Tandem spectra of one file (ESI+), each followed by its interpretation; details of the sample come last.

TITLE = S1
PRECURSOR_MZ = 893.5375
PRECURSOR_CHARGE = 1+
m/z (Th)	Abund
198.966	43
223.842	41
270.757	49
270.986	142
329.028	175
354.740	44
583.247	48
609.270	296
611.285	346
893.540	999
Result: Not annotated. Observed at 821 s.

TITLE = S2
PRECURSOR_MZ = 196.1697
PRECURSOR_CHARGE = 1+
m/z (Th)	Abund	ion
81.070	69	C6H9+
83.086	69	C6H11+
85.065	221	C5H9O+
95.086	123	C7H11+
99.081	438	C6H11O+ (C6H11N lost)
125.965	56
136.087	43
136.112	44	C9H14N+ (C3H8O lost)
137.107	181
137.133	137	C10H17+ (C2H5NO lost)
149.962	71
154.159	96	C10H20N+ (C2H2O lost)
155.143	444	C10H19O+ (C2H3N lost)
196.170	999	C12H22NO+ (precursor)
Result: The ion is C12H22NO+. (p = 0.93). Observed at 823 s.

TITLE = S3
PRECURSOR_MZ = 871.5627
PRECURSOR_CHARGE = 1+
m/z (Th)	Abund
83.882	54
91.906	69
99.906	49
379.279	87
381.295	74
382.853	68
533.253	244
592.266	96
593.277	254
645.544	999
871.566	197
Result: Not annotated. Observed at 805 s.

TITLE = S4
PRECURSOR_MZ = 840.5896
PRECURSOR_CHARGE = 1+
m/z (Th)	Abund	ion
81.070	159	C6H9+
83.086	179	C6H11+
85.101	238	C6H13+
95.086	242	C7H11+
97.101	141	C7H13+
109.101	172	C8H13+
123.117	79	C9H15+
239.237	101	C16H31O+
267.269	89	C18H35O+
313.274	999	C19H37O3+
341.305	980	C21H41O3+
539.288	140	C25H47O10S+
567.317	67
579.535	702	C37H71O4+
Result: Head-group and chain ions give sulfoquinovosyldiacylglycerol: SQDG 16:0_18:0, C43H82O12S, [M+NH4]+. The spectrum gives chain length, not branching or attachment site. Observed at 821 s.

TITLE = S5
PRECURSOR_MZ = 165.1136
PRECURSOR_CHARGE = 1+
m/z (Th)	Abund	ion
83.061	221	C4H7N2+ (C4H6N2 lost)
107.060	826	C6H7N2+ (C2H6N2 lost)
123.092	44	C7H11N2+ (CH2N2 lost)
124.087	393	C6H10N3+ (C2H3N lost)
125.071	22
148.087	999	C8H10N3+ (NH3 lost)
165.114	615	C8H13N4+ (precursor)
Result: The ion is C8H13N4+. (p = 1.00). Observed at 824 s.

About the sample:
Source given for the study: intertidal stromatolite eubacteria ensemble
Mass spectrometer: Q Exactive
Preparation in this study: Stromatolite extracts and Combiflash C18 fractions analysed by LC-MS/MS on a Q Exactive.
Sample: setting: intertidal pool
Dataset: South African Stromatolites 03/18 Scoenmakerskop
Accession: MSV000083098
